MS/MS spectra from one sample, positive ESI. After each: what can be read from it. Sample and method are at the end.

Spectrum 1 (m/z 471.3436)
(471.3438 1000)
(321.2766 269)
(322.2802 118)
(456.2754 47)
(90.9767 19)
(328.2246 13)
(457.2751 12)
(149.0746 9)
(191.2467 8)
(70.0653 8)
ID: No annotation. It comes off at 450 s.

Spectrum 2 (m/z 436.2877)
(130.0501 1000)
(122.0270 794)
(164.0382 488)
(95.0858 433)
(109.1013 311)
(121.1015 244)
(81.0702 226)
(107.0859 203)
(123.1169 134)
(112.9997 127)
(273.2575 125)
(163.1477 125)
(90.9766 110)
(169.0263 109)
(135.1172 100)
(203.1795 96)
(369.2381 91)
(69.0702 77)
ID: C25H42NO3S+; most likely C25H41NO3S as [M+H]+. No structure assigned. Class: Prenol lipids. (p = 0.94). It comes off at 455 s.
Peak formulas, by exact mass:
273.2575 C20H33+
203.1795 C15H23+
164.0382 C5H10NO3S+
163.1477 C12H19+
135.1172 C10H15+
130.0501 C5H8NO3+
123.1169 C9H15+
122.0270 C3H8NO2S+
121.1015 C9H13+
109.1013 C8H13+
107.0859 C8H11+
95.0858 C7H11+
81.0702 C6H9+
69.0702 C5H9+
Ranked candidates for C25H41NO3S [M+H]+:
48% N-Acetyl-S-geranylgeranyl-cysteine, CC(=O)NC(CSCC=C(C)CCC=C(C)CCC=C(C)CCC=C(C)C)C(=O)O
4% CC(=O)NC(CSC(C=C(C)CCC=C(C)C)CC=C(C)CCC=C(C)C)C(=O)O
48% other

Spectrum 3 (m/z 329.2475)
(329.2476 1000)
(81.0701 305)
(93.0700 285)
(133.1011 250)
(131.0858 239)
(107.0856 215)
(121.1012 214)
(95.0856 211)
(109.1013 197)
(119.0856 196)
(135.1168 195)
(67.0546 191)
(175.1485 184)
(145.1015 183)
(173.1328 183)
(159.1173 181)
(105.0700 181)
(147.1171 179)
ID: The ion is C22H33O2+. Class: Fatty Acyls. (p = 1.00). It comes off at 461 s.
Peak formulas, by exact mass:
329.2476 C22H33O2+ (precursor)
175.1485 C13H19+
173.1328 C13H17+
159.1173 C12H15+
147.1171 C11H15+
145.1015 C11H13+
135.1168 C10H15+
133.1011 C10H13+
131.0858 C10H11+
121.1012 C9H13+
119.0856 C9H11+
109.1013 C8H13+
107.0856 C8H11+
105.0700 C8H9+
95.0856 C7H11+
93.0700 C7H9+
81.0701 C6H9+
67.0546 C5H7+

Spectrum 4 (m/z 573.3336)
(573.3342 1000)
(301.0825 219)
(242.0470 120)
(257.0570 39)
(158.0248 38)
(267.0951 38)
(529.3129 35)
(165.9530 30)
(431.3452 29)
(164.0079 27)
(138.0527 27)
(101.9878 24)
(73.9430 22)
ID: Unknown. It comes off at 462 s.

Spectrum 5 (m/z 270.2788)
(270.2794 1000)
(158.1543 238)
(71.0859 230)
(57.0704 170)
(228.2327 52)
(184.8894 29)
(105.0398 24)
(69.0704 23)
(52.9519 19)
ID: C17H36NO+; most likely C17H35NO as [M+H]+. No structure assigned. (p = 0.96). It comes off at 468 s.
Peak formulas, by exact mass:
270.2794 C17H36NO+ (precursor)
228.2327 C14H30NO+ loss of C3H6
158.1543 C9H20NO+
71.0859 C5H11+
69.0704 C5H9+
57.0704 C4H9+
Ranked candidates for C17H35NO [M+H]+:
21% N,N-bis(2-ethylhexyl)formamide, CCCCC(CC)CN(C=O)CC(CC)CCCC
6% N,N-dioctylformamide, CCCCCCCCN(C=O)CCCCCCCC
4% N-octylnonanamide, CCCCCCCCNC(=O)CCCCCCCC
69% other

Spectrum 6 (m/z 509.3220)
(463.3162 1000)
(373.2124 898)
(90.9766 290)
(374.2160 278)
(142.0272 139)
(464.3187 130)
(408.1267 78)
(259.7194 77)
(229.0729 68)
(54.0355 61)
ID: Unknown. It comes off at 468 s.

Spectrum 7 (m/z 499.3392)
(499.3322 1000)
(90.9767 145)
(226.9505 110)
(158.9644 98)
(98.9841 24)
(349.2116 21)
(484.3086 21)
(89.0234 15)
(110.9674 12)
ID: Not annotated. It comes off at 469 s.

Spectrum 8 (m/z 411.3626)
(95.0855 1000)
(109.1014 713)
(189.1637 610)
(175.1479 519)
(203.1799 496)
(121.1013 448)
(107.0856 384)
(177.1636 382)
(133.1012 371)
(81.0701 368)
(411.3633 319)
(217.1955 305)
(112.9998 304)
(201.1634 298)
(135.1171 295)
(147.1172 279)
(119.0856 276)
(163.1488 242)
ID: The ion is C29H47O+. (p = 1.00). It comes off at 470 s.
Peak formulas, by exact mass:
411.3633 C29H47O+ (precursor)
217.1955 C16H25+
203.1799 C15H23+
201.1634 C15H21+
189.1637 C14H21+
177.1636 C13H21+
175.1479 C13H19+
163.1488 C12H19+
147.1172 C11H15+
135.1171 C10H15+
133.1012 C10H13+
121.1013 C9H13+
119.0856 C9H11+
109.1014 C8H13+
107.0856 C8H11+
95.0855 C7H11+
81.0701 C6H9+

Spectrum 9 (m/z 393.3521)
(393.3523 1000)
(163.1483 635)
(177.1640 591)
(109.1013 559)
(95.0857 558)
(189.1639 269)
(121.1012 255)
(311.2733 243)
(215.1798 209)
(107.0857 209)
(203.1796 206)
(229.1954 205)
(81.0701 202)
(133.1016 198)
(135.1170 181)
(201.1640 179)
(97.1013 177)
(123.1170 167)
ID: The ion is C29H45+. (p = 1.00). It comes off at 472 s.
Peak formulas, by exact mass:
393.3523 C29H45+ (precursor)
311.2733 C23H35+ loss of C6H10
229.1954 C17H25+
215.1798 C16H23+
203.1796 C15H23+
201.1640 C15H21+
189.1639 C14H21+
177.1640 C13H21+
163.1483 C12H19+
135.1170 C10H15+
133.1016 C10H13+
123.1170 C9H15+
121.1012 C9H13+
109.1013 C8H13+
107.0857 C8H11+
97.1013 C7H13+
95.0857 C7H11+
81.0701 C6H9+

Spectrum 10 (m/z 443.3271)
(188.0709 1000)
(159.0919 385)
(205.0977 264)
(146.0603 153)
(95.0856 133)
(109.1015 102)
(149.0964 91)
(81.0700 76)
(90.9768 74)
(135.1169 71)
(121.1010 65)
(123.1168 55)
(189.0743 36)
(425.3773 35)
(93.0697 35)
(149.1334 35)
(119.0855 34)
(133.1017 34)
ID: Tentative: C16:0 N-Acyl Tryptophan (C27H42N2O3, [M+H]+), CCCCCCCCCCCCCCCC(=O)NC(Cc1c[nH]c2ccccc12)C(=O)O, or a close isomer. Chain isomers are possible. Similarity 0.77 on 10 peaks. It comes off at 472 s.
Peak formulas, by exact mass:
205.0977 C11H13N2O2+
188.0709 C11H10NO2+
159.0919 C10H11N2+
146.0603 C9H8NO+
109.1015 C8H13+
95.0856 C7H11+
81.0700 C6H9+

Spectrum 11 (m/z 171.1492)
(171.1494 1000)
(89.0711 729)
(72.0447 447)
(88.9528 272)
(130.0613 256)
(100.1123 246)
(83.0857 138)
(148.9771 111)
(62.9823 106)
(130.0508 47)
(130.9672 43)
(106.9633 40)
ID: C9H19N2O+; most likely C9H18N2O as [M+H]+. No structure assigned. (p = 0.93). It comes off at 479 s.
Peak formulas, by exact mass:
171.1494 C9H19N2O+ (precursor)
100.1123 C6H14N+ loss of C3H5NO
89.0711 C3H9N2O+ loss of C6H10
83.0857 C6H11+ loss of C3H8N2O
72.0447 C3H6NO+ loss of C6H13N

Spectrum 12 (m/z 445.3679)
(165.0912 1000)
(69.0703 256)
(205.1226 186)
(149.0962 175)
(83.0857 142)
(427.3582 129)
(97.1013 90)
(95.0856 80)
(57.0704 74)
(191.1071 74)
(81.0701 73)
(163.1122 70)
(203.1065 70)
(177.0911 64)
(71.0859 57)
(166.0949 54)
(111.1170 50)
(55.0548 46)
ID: The ion is C29H49O3+. Class: Prenol lipids. (p = 1.00). It comes off at 482 s.
Peak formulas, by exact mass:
427.3582 C29H47O2+ loss of H2O
205.1226 C13H17O2+
203.1065 C13H15O2+
191.1071 C12H15O2+
177.0911 C11H13O2+
165.0912 C10H13O2+
163.1122 C11H15O+
149.0962 C10H13O+
111.1170 C8H15+
97.1013 C7H13+
95.0856 C7H11+
83.0857 C6H11+
81.0701 C6H9+
71.0859 C5H11+
69.0703 C5H9+
57.0704 C4H9+
55.0548 C4H7+

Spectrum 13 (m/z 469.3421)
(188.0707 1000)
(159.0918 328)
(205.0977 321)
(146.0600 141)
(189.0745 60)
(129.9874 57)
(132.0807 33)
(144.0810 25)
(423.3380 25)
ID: The ion is C29H45N2O3+. Class: Carboxylic acids and derivatives. (p = 1.00). It comes off at 484 s.
Peak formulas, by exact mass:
205.0977 C11H13N2O2+
188.0707 C11H10NO2+
159.0918 C10H11N2+
146.0600 C9H8NO+

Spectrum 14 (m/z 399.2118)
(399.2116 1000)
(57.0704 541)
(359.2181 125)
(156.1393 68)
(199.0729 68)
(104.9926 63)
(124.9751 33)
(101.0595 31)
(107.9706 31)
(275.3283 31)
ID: Not annotated. It comes off at 485 s.

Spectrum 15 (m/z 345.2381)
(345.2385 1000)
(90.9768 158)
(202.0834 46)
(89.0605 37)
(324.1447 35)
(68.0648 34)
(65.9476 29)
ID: Unassigned. It comes off at 485 s.

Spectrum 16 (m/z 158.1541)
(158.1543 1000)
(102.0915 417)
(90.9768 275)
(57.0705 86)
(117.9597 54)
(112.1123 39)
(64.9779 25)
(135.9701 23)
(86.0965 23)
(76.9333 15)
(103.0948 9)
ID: C9H20NO+; most likely C9H19NO as [M+H]+. No structure assigned. (p = 0.90). It comes off at 486 s.
Peak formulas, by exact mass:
158.1543 C9H20NO+ (precursor)
112.1123 C7H14N+ loss of C2H6O
102.0915 C5H12NO+ loss of C4H8
86.0965 C5H12N+ loss of C4H8O
57.0705 C4H9+

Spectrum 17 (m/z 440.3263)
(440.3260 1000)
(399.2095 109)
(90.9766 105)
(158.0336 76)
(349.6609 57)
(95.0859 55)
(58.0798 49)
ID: No annotation. It comes off at 490 s.

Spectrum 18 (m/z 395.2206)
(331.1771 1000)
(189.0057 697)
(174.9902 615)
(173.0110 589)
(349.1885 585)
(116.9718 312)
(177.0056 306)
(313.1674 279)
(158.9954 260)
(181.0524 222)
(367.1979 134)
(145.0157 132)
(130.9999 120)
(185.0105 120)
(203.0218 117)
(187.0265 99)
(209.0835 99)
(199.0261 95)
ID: Unknown. It comes off at 491 s.

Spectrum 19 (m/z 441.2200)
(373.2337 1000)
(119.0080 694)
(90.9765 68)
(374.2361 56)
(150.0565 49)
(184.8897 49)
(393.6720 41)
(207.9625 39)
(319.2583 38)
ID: Unknown. It comes off at 501 s.

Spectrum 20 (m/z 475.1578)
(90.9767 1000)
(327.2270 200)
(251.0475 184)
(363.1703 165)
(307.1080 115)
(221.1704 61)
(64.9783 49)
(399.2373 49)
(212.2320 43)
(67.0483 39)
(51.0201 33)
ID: Not annotated. It comes off at 502 s.
